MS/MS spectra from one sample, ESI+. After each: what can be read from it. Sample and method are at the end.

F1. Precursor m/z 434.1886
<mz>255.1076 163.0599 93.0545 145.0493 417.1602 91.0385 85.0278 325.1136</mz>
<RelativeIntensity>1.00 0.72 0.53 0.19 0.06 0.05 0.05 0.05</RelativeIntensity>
<annotation>"C9H19O8+" "C6H11O5+" "C3H9O3+" "C6H9O4+" "C15H29O13+ (NH3 lost)" "C3H7O3+" "C4H5O2+" ""</annotation>
Annotation: Ion C15H32NO13+, likely [M+NH4]+ of C15H28O13; structure open. Likely class: Glycerolipids. Estimated probability 0.95. tR 1088 s.
Structure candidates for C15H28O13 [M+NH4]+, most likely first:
- OCC(O)COC1OC(COC2OC(CO)C(O)C(O)C2O)C(O)C(O)C1O 9%
- OCC1OC(OCC(O)COC2OC(CO)C(O)C(O)C2O)C(O)C(O)C1O 5%
- 2-(D-glucopyranosyloxy)-3-hydroxypropyl D-galactopyranoside, OCC(COC1OC(CO)C(O)C(O)C1O)OC1OC(CO)C(O)C(O)C1O 4%
- not listed 82%

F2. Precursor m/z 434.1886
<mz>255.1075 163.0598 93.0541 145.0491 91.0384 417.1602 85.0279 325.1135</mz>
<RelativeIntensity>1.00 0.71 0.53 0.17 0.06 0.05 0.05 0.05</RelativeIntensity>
<annotation>"C9H19O8+" "C6H11O5+" "C3H9O3+" "C6H9O4+" "C3H7O3+" "C15H29O13+ (NH3 lost)" "C4H5O2+" ""</annotation>
Annotation: Ion C15H32NO13+, likely [M+NH4]+ of C15H28O13; structure open. Estimated probability 0.94. tR 1091 s.
Structure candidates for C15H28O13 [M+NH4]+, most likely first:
- OCC(O)COC1OC(COC2OC(CO)C(O)C(O)C2O)C(O)C(O)C1O 9%
- OCC1OC(OCC(O)COC2OC(CO)C(O)C(O)C2O)C(O)C(O)C1O 5%
- 2-(D-glucopyranosyloxy)-3-hydroxypropyl D-galactopyranoside, OCC(COC1OC(CO)C(O)C(O)C1O)OC1OC(CO)C(O)C(O)C1O 4%
- not listed 82%

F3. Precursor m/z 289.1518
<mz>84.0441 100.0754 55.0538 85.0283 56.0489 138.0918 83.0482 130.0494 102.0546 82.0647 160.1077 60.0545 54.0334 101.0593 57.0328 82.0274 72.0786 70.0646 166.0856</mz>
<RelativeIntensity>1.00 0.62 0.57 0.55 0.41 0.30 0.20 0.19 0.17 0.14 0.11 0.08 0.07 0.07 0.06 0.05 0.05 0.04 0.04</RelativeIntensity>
<annotation>"C4H6NO+" "C5H10NO+" "C4H7+" "C4H5O2+" "C3H6N+" "C8H12NO+" "C5H7O+" "C5H8NO3+" "C4H8NO2+" "C5H8N+" "C6H14N3O2+" "" "C3H4N+" "C5H9O2+" "C3H5O+" "" "" "C4H8N+" "C9H12NO2+"</annotation>
Annotation: Ion C11H21N4O5+, likely [M+H]+ of C11H20N4O5; structure open. Likely class: Carboxylic acids and derivatives. Estimated probability 0.98. tR 1072 s.
Structure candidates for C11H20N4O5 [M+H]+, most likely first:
- N=C(N)NCCCCC(=O)NC(CCC(=O)O)C(=O)O (in silico) 22%
- not listed 78%

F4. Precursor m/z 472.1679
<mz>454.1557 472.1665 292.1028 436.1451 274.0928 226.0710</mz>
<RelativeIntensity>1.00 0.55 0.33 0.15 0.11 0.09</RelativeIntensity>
<annotation>"C17H28NO13+ (H2O lost)" "precursor" "C11H18NO8+" "C17H26NO12+ (2 H2O lost)" "" "C10H12NO5+"</annotation>
Annotation: Ion C17H30NO14+, likely [M+H]+ of C17H29NO14; structure open. Estimated probability 0.98. tR 1095 s.
Structure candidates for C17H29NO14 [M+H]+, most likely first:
- O=C(O)CCC(NCC1(O)OCC(O)C(OC2OC(CO)C(O)C(O)C2O)C1O)C(=O)O 14%
- O=C(O)CCC(NCC1(O)OC(CO)C(OC2OC(CO)C(O)C(O)C2O)C1O)C(=O)O (in silico) 5%
- not listed 81%

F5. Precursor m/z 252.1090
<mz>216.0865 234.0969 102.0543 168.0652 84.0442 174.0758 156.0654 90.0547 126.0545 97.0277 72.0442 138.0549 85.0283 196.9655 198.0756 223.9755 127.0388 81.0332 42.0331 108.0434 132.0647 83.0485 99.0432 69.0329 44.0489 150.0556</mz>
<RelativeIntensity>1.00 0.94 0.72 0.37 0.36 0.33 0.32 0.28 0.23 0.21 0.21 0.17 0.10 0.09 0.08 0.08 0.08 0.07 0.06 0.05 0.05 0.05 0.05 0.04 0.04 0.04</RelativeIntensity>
<annotation>"C9H14NO5+ (2 H2O lost)" "C9H16NO6+ (H2O lost)" "C4H8NO2+" "C8H10NO3+ (CH8O4 lost)" "C4H6NO+" "C7H12NO4+ (C2H6O3 lost)" "C7H10NO3+ (C2H8O4 lost)" "C3H8NO2+" "C6H8NO2+" "C5H5O2+" "C3H6NO+" "C7H8NO2+" "C4H5O2+" "" "C9H12NO4+ (3 H2O lost)" "" "C6H7O3+" "" "" "" "C5H10NO3+" "" "C5H7O2+" "C4H5O+" "C2H6N+" "C8H8NO2+"</annotation>
Annotation: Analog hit: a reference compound | O=CC(NC(CCC(=O)O)C(=O)O)C(O)C(O)C(O)CO | [M+H]+ | delta -58.0055 | -C2H2O2. Ion C9H18NO7+, neutral C9H17NO7. Treat the relationship as a lead only. tR 1070 s.

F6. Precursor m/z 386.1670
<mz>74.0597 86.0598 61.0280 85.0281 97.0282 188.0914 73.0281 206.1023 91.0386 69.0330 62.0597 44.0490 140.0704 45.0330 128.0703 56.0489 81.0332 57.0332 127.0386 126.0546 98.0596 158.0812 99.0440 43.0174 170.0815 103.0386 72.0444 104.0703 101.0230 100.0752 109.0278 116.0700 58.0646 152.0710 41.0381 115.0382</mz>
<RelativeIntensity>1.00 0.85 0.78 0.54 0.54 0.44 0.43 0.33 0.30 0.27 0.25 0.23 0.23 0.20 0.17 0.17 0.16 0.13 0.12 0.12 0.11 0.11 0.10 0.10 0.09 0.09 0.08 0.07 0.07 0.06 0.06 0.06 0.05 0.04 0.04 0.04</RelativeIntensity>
<annotation>"C3H8NO+" "C4H8NO+" "C2H5O2+" "C4H5O2+" "C5H5O2+" "C8H14NO4+" "C3H5O2+" "C8H16NO5+" "C3H7O3+" "C4H5O+" "C2H8NO+" "C2H6N+" "C7H10NO2+" "C2H5O+" "C6H10NO2+" "C3H6N+" "C5H5O+" "C3H5O+" "C6H7O3+" "C6H8NO2+" "C5H8NO+" "C7H12NO3+" "C5H7O2+" "C2H3O+" "C8H12NO3+" "C4H7O3+" "C3H6NO+" "C4H10NO2+" "C4H5O3+" "C5H10NO+" "C6H5O2+" "C5H10NO2+" "C3H8N+" "C8H10NO2+" "C3H5+" "C5H7O3+"</annotation>
Annotation: Ion C14H28NO11+, likely [M+H]+ of C14H27NO11; structure open. Likely class: Organooxygen compounds. Estimated probability 0.97. tR 1067 s.
Structure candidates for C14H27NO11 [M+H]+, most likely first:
- OCCNCC1(O)OCC(O)C(OC2OC(CO)C(O)C(O)C2O)C1O (in silico) 9%
- NCCOC1OC(COC2OC(CO)C(O)C(O)C2O)C(O)C(O)C1O 5%
- OCC1OC(NCCOC2OC(CO)C(O)C(O)C2O)C(O)C(O)C1O 4%
- OCCNC1OC(CO)C(OC2OC(CO)C(O)C(O)C2O)C(O)C1O 4%
- OCCNCC1(O)OCC(O)C(O)C1OC1OC(CO)C(O)C(O)C1O (in silico) 3%
- not listed 75%

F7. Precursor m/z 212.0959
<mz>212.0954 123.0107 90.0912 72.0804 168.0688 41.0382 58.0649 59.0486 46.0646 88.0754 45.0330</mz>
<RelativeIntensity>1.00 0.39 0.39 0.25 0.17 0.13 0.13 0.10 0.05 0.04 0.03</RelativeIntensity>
<annotation>"precursor" "C3H7O3S+ (C4H11NO lost)" "C4H12NO+" "C4H10N+" "C5H14NO3S+ (C2H4O lost)" "C3H5+" "C3H8N+" "C3H7O+" "C2H8N+" "C4H10NO+" "C2H5O+"</annotation>
Annotation: Composition C7H18NO4S+; not identified further. Likely class: Organic sulfonic acids and derivatives. Estimated probability 1.00. tR 1094 s.

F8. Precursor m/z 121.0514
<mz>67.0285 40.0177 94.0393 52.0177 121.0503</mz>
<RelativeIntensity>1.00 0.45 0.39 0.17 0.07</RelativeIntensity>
<annotation>"C3H3N2+ (C2H2N2 lost)" "C2H2N+ (C3H3N3 lost)" "C4H4N3+ (HCN lost)" "C3H2N+ (C2H3N3 lost)" "precursor"</annotation>
Annotation: Neutral formula C5H4N4 ([M+H]+); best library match Purine, SMILES c1ncc2nc[nH]c2n1. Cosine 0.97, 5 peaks. tR 1086 s.

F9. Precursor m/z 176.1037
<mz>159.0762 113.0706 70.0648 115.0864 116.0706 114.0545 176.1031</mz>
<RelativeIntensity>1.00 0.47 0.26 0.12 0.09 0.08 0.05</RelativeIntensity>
<annotation>"C6H11N2O3+ (NH3 lost)" "C5H9N2O+ (CH5NO2 lost)" "C4H8N+" "C5H11N2O+ (CH3NO2 lost)" "C5H10NO2+ (piece *CCCC(N)C(=O)O)" "C5H8NO2+ (CH6N2O lost)" "precursor"</annotation>
Annotation: Level 2: Citrulline | C6H13N3O3 | [M+H]+ | NC(=O)NCCCC(N)C(=O)O. Class: Organic acids and derivatives / Carboxylic acids and derivatives. tR 1080 s.

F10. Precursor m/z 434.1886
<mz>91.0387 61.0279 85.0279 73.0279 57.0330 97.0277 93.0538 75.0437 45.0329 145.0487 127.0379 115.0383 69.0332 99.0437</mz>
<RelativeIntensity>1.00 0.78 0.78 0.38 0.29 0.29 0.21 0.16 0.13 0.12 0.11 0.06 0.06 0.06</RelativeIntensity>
<annotation>"C3H7O3+" "C2H5O2+" "C4H5O2+" "C3H5O2+" "C3H5O+" "C5H5O2+" "C3H9O3+" "C3H7O2+" "C2H5O+" "C6H9O4+" "C6H7O3+" "C5H7O3+" "C4H5O+" "C5H7O2+"</annotation>
Annotation: Ion C15H32NO13+, likely [M+NH4]+ of C15H28O13; structure open. Likely class: Glycerolipids. Estimated probability 0.97. tR 1092 s.

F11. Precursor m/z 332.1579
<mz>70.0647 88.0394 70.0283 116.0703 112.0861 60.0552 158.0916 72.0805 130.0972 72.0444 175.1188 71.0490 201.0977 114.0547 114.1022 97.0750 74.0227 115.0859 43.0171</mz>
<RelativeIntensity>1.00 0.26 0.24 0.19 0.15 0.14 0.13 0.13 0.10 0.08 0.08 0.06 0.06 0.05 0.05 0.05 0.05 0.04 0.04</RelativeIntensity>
<annotation>"C4H8N+" "C3H6NO2+" "C3H4NO+" "C5H10NO2+" "C5H10N3+" "" "C6H12N3O2+" "C4H10N+" "C5H12N3O+" "C3H6NO+" "C6H15N4O2+" "C4H7O+" "C7H13N4O3+" "C5H8NO2+" "C5H12N3+" "C5H9N2+" "C2H4NO2+" "C5H11N2O+" "C2H3O+"</annotation>
Annotation: Ion C12H22N5O6+, likely [M+H]+ of C12H21N5O6; structure open. Estimated probability 0.97. tR 1076 s.

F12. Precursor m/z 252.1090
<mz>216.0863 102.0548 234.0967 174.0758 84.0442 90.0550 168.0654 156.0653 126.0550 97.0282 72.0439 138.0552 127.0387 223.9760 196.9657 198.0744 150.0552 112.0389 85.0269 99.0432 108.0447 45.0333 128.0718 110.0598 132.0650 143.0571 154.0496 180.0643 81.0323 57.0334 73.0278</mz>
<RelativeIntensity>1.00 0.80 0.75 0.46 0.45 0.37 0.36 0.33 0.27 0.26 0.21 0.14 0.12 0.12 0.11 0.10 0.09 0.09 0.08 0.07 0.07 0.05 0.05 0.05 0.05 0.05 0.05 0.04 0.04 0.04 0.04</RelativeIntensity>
<annotation>"C9H14NO5+ (2 H2O lost)" "C4H8NO2+" "C9H16NO6+ (H2O lost)" "C7H12NO4+ (C2H6O3 lost)" "C4H6NO+" "C3H8NO2+" "C8H10NO3+ (CH8O4 lost)" "C7H10NO3+ (C2H8O4 lost)" "C6H8NO2+" "C5H5O2+" "C3H6NO+" "C7H8NO2+" "C6H7O3+" "" "" "" "C8H8NO2+" "C5H6NO2+" "" "C5H7O2+" "C6H6NO+" "" "" "C6H8NO+" "" "" "C7H8NO3+ (C2H10O4 lost)" "C9H10NO3+ (H8O4 lost)" "C5H5O+" "" "C3H5O2+"</annotation>
Annotation: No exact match. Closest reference: N-Acetyl-D-Mannosamine, CC(=O)NC(C=O)C(O)C(O)C(O)CO ([M+H]+ 222.0972), shifted by +30.0106 (+CH2O). Likely C9H17NO7, observed as [M+H]+. The link is tentative. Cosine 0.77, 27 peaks. tR 1074 s.

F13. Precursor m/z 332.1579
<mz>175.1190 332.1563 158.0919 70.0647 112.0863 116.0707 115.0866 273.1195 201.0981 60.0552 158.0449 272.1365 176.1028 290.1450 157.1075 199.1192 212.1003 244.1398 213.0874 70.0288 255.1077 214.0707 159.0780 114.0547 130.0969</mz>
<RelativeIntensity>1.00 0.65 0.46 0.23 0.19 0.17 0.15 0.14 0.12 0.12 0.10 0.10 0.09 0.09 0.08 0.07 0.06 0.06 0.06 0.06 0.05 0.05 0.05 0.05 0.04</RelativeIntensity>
<annotation>"C6H15N4O2+" "precursor" "C6H12N3O2+" "C4H8N+" "C5H10N3+" "C5H10NO2+" "C5H11N2O+" "C10H17N4O5+ (C2H5NO lost)" "C7H13N4O3+" "" "" "" "C6H14N3O3+" "C10H20N5O5+ (C2H2O lost)" "C6H13N4O+" "C8H15N4O2+" "" "C9H18N5O3+ (C3H4O3 lost)" "C9H13N2O4+" "C3H4NO+" "C10H15N4O4+ (C2H7NO2 lost)" "C9H12NO5+" "" "C5H8NO2+" "C5H12N3O+"</annotation>
Annotation: Ion C12H22N5O6+, likely [M+H]+ of C12H21N5O6; structure open. Estimated probability 0.99. tR 1075 s.

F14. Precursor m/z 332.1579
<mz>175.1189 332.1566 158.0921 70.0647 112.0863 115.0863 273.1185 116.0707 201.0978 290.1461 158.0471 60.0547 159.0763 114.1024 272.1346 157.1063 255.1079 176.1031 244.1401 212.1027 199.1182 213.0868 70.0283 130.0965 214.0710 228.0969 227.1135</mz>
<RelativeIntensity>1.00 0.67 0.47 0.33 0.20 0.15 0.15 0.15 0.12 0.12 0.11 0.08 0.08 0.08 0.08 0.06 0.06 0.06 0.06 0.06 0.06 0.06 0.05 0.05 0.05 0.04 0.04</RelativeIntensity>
<annotation>"C6H15N4O2+" "precursor" "C6H12N3O2+" "C4H8N+" "C5H10N3+" "C5H11N2O+" "C10H17N4O5+ (C2H5NO lost)" "C5H10NO2+" "C7H13N4O3+" "" "C9H6N2O+•" "" "C6H11N2O3+" "C5H12N3+" "C10H18N5O4+ (C2H4O2 lost)" "" "C10H15N4O4+ (C2H7NO2 lost)" "C6H14N3O3+" "C9H18N5O3+ (C3H4O3 lost)" "C9H14N3O3+" "C8H15N4O2+" "C9H13N2O4+" "C3H4NO+" "C5H12N3O+" "" "C9H14N3O4+" "C9H15N4O3+"</annotation>
Annotation: Ion C12H22N5O6+, likely [M+H]+ of C12H21N5O6; structure open. Estimated probability 0.99. tR 1079 s.

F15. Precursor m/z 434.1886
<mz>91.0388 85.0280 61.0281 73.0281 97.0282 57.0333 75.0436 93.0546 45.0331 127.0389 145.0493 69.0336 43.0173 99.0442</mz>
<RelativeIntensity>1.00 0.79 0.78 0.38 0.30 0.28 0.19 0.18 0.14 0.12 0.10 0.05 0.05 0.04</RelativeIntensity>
<annotation>"C3H7O3+" "C4H5O2+" "C2H5O2+" "C3H5O2+" "C5H5O2+" "C3H5O+" "C3H7O2+" "C3H9O3+" "C2H5O+" "C6H7O3+" "C6H9O4+" "C4H5O+" "C2H3O+" "C5H7O2+"</annotation>
Annotation: Ion C15H32NO13+, likely [M+NH4]+ of C15H28O13; structure open. Likely class: Glycerolipids. Estimated probability 0.97. tR 1089 s.

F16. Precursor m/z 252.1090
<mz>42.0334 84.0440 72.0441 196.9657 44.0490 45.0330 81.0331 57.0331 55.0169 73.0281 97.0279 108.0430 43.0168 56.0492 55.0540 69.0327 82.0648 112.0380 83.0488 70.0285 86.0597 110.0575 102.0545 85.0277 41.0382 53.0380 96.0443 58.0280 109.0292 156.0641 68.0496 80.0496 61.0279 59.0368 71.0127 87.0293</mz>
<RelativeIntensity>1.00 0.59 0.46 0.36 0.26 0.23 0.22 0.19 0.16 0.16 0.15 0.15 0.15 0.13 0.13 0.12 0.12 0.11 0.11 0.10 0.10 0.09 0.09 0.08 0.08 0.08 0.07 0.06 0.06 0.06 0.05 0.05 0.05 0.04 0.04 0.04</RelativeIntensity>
<annotation>"C2H4N+" "C4H6NO+" "C3H6NO+" "" "C2H6N+" "C2H5O+" "C5H5O+" "C3H5O+" "C3H3O+" "C3H5O2+" "C5H5O2+" "" "C2H3O+" "C3H6N+" "C4H7+" "C4H5O+" "C5H8N+" "" "C5H7O+" "C3H4NO+" "C4H8NO+" "" "C4H8NO2+" "C4H5O2+" "C3H5+" "C4H5+" "C5H6NO+" "C2H4NO+" "" "" "C4H6N+" "C5H6N+" "C2H5O2+" "" "C3H3O2+" ""</annotation>
Annotation: Ion C9H18NO7+, likely [M+H]+ of C9H17NO7; structure open. Estimated probability 0.94. tR 1071 s.

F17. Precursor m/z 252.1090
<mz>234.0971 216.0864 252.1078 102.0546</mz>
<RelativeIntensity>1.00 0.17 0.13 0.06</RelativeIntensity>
<annotation>"C9H16NO6+ (H2O lost)" "C9H14NO5+ (2 H2O lost)" "precursor" "C4H8NO2+"</annotation>
Annotation: Ion C9H18NO7+, likely [M+H]+ of C9H17NO7; structure open. Estimated probability 0.98. tR 1070 s.
Structure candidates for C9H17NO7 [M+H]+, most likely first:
- N-(1-Deoxy-1-fructosyl)alanine, CC(NCC1(O)OC(CO)C(O)C1O)C(=O)O 11%
- N-(1-deoxy-fructopyranos-1-yl)-alanine betaine, CC(NCC1(O)OCC(O)C(O)C1O)C(=O)O 11%
- CC(NC(C=O)C(O)C(O)C(O)CO)C(=O)O 11%
- CC(NCC(=O)C(O)C(O)C(O)CO)C(=O)O 4%
- not listed 63%

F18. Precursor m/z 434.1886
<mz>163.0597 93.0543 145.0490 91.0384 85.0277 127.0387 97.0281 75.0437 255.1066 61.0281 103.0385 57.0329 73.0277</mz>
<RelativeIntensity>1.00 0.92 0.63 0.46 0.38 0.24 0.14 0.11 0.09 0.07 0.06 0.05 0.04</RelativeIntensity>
<annotation>"C6H11O5+" "C3H9O3+" "C6H9O4+" "C3H7O3+" "C4H5O2+" "C6H7O3+" "C5H5O2+" "C3H7O2+" "C9H19O8+" "C2H5O2+" "C4H7O3+" "C3H5O+" "C3H5O2+"</annotation>
Annotation: Ion C15H32NO13+, likely [M+NH4]+ of C15H28O13; structure open. Likely class: Glycerolipids. Estimated probability 0.99. tR 1092 s.
Structure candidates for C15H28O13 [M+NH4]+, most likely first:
- OCC(O)COC1OC(COC2OC(CO)C(O)C(O)C2O)C(O)C(O)C1O 9%
- OCC1OC(OCC(O)COC2OC(CO)C(O)C(O)C2O)C(O)C(O)C1O 5%
- 2-(D-glucopyranosyloxy)-3-hydroxypropyl D-galactopyranoside, OCC(COC1OC(CO)C(O)C(O)C1O)OC1OC(CO)C(O)C(O)C1O 4%
- not listed 82%

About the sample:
Source: Mus musculus
MS platform: Agilent 6545 series quadrupole
This injection: strain: C57BL/6; material: feces; time: day 9; mouse group: A
Title: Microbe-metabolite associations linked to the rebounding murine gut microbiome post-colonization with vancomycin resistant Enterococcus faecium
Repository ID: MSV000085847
